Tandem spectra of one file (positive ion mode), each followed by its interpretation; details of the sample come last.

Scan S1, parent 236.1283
- 148.0762 | 0.10 "C9H10NO+ loss of C4H8O2"
- 151.0632 | 0.14 "C8H9NO2+•"
- 166.0868 | 1.00 "C9H12NO2+ loss of C4H6O"
- 167.0903 | 0.04
- 193.1105 | 0.05
- 236.1288 | 0.77 "C13H18NO3+ (precursor)"
Call: Composition C13H18NO3+; not identified further. Retention 17.0 min.

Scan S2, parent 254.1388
- 71.0502 | 0.03
- 148.0761 | 0.31 "C9H10NO+ loss of C4H10O3"
- 149.0791 | 0.03
- 151.0631 | 0.08
- 166.0868 | 0.78 "C9H12NO2+ loss of C4H8O2"
- 167.0904 | 0.05
- 236.0205 | 0.09
- 236.1288 | 0.84 "C13H18NO3+ loss of H2O"
- 237.1315 | 0.08
- 254.1394 | 1.00 "C13H20NO4+ (precursor)"
Call: Likely formula C13H19NO4 ([M+H]+, ion C13H20NO4+). Class: Benzene and substituted derivatives. Retention 16.9 min.

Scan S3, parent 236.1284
- 148.0761 | 0.12 "C9H10NO+ loss of C4H8O2"
- 151.0632 | 0.11 "C8H9NO2+•"
- 166.0868 | 1.00 "C9H12NO2+ loss of C4H6O"
- 167.0901 | 0.05
- 193.1104 | 0.06
- 236.1287 | 0.82 "C13H18NO3+ (precursor)"
Call: Composition C13H18NO3+; not identified further. Retention 17.0 min.

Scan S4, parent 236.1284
- 148.0762 | 0.12 "C9H10NO+ loss of C4H8O2"
- 151.0632 | 0.13 "C8H9NO2+•"
- 166.0868 | 1.00 "C9H12NO2+ loss of C4H6O"
- 167.0902 | 0.04
- 193.1106 | 0.06
- 236.1288 | 0.78 "C13H18NO3+ (precursor)"
Call: Composition C13H18NO3+; not identified further. Retention 16.9 min.

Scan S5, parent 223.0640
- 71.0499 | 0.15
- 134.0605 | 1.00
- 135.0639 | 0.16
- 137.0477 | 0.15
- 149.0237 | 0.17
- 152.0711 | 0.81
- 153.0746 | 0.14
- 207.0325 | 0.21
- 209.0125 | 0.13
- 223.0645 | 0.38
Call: Not annotated. Retention 17.0 min.

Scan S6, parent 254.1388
- 71.0501 | 0.03
- 148.0761 | 0.31 "C9H10NO+ loss of C4H10O3"
- 149.0793 | 0.03
- 151.0628 | 0.07
- 166.0868 | 0.79 "C9H12NO2+ loss of C4H8O2"
- 167.0909 | 0.03
- 236.0205 | 0.08
- 236.1288 | 0.93 "C13H18NO3+ loss of H2O"
- 237.1320 | 0.08
- 254.1393 | 1.00 "C13H20NO4+ (precursor)"
Call: Likely formula C13H19NO4 ([M+H]+, ion C13H20NO4+). Class: Benzene and substituted derivatives. Retention 16.9 min.

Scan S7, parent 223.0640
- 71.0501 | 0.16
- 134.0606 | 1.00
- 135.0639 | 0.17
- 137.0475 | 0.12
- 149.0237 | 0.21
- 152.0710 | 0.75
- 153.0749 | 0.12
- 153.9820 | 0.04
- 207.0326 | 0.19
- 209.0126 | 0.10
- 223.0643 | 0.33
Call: Unassigned. Retention 16.9 min.

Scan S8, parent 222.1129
- 71.0500 | 0.11 "C4H7O+ loss of C8H9NO2"
- 134.0605 | 1.00 "C8H8NO+ loss of C4H8O2"
- 135.0639 | 0.05
- 137.0475 | 0.04
- 149.0239 | 0.04 "C8H5O3+ loss of C4H11N"
- 152.0711 | 0.60 "C8H10NO2+ loss of C4H6O"
- 207.0324 | 0.05
- 222.1131 | 0.25 "C12H16NO3+ (precursor)"
Call: Likely formula C12H15NO3 ([M+H]+, ion C12H16NO3+). Class: Benzene and substituted derivatives. Retention 16.9 min.
Chance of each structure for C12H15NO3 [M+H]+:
- CNc1ccc(C(=O)OCC=CCO)cc1 (in silico) (0.09)
- oxolan-3-yl 4-(methylamino)benzoate, CNc1ccc(C(=O)OC2CCOC2)cc1 (0.05)
- other (0.86)

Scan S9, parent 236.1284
- 148.0762 | 0.12 "C9H10NO+ loss of C4H8O2"
- 151.0633 | 0.13 "C8H9NO2+•"
- 166.0868 | 1.00 "C9H12NO2+ loss of C4H6O"
- 167.0902 | 0.05
- 193.1102 | 0.05
- 236.1287 | 0.75 "C13H18NO3+ (precursor)"
Call: Composition C13H18NO3+; not identified further. Retention 16.9 min.

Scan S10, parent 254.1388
- 71.0499 | 0.03
- 148.0761 | 0.29 "C9H10NO+ loss of C4H10O3"
- 151.0633 | 0.06
- 166.0867 | 0.74 "C9H12NO2+ loss of C4H8O2"
- 167.0904 | 0.03
- 236.0202 | 0.08
- 236.1287 | 0.86 "C13H18NO3+ loss of H2O"
- 237.1321 | 0.07
- 254.1393 | 1.00 "C13H20NO4+ (precursor)"
Call: Likely formula C13H19NO4 ([M+H]+, ion C13H20NO4+). Class: Benzene and substituted derivatives. Retention 17.0 min.

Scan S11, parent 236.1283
- 148.0761 | 0.12 "C9H10NO+ loss of C4H8O2"
- 151.0632 | 0.13 "C8H9NO2+•"
- 166.0868 | 1.00 "C9H12NO2+ loss of C4H6O"
- 167.0904 | 0.04
- 193.1103 | 0.05
- 236.1288 | 0.78 "C13H18NO3+ (precursor)"
Call: Composition C13H18NO3+; not identified further. Retention 17.0 min.

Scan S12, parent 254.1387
- 71.0499 | 0.03
- 148.0761 | 0.31 "C9H10NO+ loss of C4H10O3"
- 151.0630 | 0.07
- 166.0867 | 0.78 "C9H12NO2+ loss of C4H8O2"
- 167.0902 | 0.04
- 236.0202 | 0.08
- 236.1287 | 0.90 "C13H18NO3+ loss of H2O"
- 237.1320 | 0.07
- 254.1392 | 1.00 "C13H20NO4+ (precursor)"
Call: Likely formula C13H19NO4 ([M+H]+, ion C13H20NO4+). Class: Benzene and substituted derivatives. Retention 17.0 min.

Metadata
Run type: blank
Method: hydroxyl derivatization
Title: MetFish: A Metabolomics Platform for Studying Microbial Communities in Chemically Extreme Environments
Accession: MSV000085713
